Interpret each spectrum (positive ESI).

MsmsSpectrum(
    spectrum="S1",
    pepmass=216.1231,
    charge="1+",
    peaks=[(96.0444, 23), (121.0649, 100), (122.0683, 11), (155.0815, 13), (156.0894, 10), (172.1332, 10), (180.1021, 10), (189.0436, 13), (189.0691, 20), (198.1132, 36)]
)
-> The ion is C10H18NO4+. Confidence 0.96. Elutes at 46 s.

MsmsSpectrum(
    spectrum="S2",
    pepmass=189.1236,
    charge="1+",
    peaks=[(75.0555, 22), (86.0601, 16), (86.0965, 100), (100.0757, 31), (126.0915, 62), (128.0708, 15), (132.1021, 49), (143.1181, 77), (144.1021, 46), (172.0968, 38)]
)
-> Likely formula C8H16N2O3 ([M+H]+, ion C8H17N2O3+). Likely class: Carboxylic acids and derivatives. Confidence 0.95. Elutes at 33 s.
Ranked candidates for C8H16N2O3 [M+H]+: 0.21 Gly-Ile, CCC(C)C(NC(=O)CN)C(=O)O; 0.04 Gly-Leu, CC(C)CC(NC(=O)CN)C(=O)O; 0.75 not listed

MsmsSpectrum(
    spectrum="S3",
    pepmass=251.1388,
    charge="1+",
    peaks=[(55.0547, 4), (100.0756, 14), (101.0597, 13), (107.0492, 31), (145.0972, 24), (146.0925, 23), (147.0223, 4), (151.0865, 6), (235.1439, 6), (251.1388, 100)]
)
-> The ion is C13H19N2O3+. Confidence 0.98. Elutes at 38 s.

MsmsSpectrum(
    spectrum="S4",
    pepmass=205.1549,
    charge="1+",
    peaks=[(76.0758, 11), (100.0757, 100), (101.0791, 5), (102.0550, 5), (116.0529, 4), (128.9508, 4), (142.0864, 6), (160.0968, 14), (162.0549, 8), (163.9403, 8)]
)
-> The ion is C9H21N2O3+. Confidence 0.98. Elutes at 35 s.

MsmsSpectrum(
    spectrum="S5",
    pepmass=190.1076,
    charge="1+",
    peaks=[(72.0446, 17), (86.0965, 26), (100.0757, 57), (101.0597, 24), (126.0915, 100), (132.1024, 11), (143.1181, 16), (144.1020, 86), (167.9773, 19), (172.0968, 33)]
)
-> The ion is C8H16NO4+. Likely class: Carboxylic acids and derivatives. Confidence 1.00. Elutes at 35 s.

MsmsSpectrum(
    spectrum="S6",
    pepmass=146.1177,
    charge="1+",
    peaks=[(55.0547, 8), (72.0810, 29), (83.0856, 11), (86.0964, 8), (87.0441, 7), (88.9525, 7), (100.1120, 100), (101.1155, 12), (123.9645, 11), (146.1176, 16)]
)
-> The ion is C7H16NO2+. Confidence 1.00. Elutes at 43 s.

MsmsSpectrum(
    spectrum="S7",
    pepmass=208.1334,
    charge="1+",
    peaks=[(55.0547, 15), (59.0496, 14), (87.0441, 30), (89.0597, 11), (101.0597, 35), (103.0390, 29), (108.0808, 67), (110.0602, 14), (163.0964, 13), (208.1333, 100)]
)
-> The ion is C12H18NO2+. Confidence 1.00. Elutes at 34 s.

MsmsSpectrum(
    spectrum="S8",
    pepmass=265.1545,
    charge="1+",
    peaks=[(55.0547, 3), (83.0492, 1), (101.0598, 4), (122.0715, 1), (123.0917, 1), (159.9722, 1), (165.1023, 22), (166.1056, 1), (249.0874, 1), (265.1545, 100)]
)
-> The ion is C14H21N2O3+. Confidence 0.99. Elutes at 43 s.

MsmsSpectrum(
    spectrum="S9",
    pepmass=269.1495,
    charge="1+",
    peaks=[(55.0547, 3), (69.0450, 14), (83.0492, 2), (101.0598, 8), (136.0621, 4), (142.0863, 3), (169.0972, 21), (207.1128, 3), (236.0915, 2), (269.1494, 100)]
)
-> The ion is C13H21N2O4+. This ion alone may not settle the call. Confidence 0.90. Elutes at 32 s.

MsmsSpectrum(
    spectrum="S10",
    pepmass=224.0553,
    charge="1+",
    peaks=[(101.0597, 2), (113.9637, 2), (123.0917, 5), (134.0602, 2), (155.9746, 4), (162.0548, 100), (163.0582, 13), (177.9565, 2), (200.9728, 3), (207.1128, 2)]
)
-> Likely formula C10H9NO5 ([M+H]+, ion C10H10NO5+). Confidence 0.91. Elutes at 32 s.
Ranked candidates for C10H9NO5 [M+H]+: 0.40 2,3-dihydro-3,5-dihydroxy-2-oxo-3-indoleacetic acid, O=C(O)CC1(O)C(=O)Nc2ccc(O)cc21; 0.05 CC1(OC(=O)O)CC2=CC(=O)C(=O)C=C2N1; 0.04 4,6-dihydroxy-2-oxo-1,3-dihydroquinoline-4-carboxylic acid, O=C1CC(O)(C(=O)O)c2cc(O)ccc2N1; 0.51 not listed

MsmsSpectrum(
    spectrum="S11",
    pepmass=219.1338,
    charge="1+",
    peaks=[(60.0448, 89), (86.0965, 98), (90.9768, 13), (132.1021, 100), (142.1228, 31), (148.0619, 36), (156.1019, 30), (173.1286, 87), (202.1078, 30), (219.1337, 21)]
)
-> Likely formula C9H18N2O4 ([M+H]+, ion C9H19N2O4+). Likely class: Carboxylic acids and derivatives. Confidence 0.97. Elutes at 30 s.
Ranked candidates for C9H18N2O4 [M+H]+: 0.06 Ser-Ile, CCC(C)C(NC(=O)C(N)CO)C(=O)O; 0.05 Serylleucine, CC(C)CC(NC(=O)C(N)CO)C(=O)O; 0.89 not listed

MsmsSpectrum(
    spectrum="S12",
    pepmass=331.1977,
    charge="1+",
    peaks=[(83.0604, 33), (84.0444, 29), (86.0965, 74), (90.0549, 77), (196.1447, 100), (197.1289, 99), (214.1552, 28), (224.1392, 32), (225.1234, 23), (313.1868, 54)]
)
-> Likely formula C14H26N4O5 ([M+H]+, ion C14H27N4O5+). Confidence 0.98. Elutes at 34 s.
Ranked candidates for C14H26N4O5 [M+H]+: 0.19 Gln-Leu-Ala, CC(C)CC(NC(=O)C(N)CCC(N)=O)C(=O)NC(C)C(=O)O; 0.81 not listed

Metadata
Organism or sample type: Homo sapiens
Acquired on: Q Exactive
Material: stool
Clinical group: schizophrenia
Method: positive mode, Q Exactive
Study: Schizophrenia and aging study
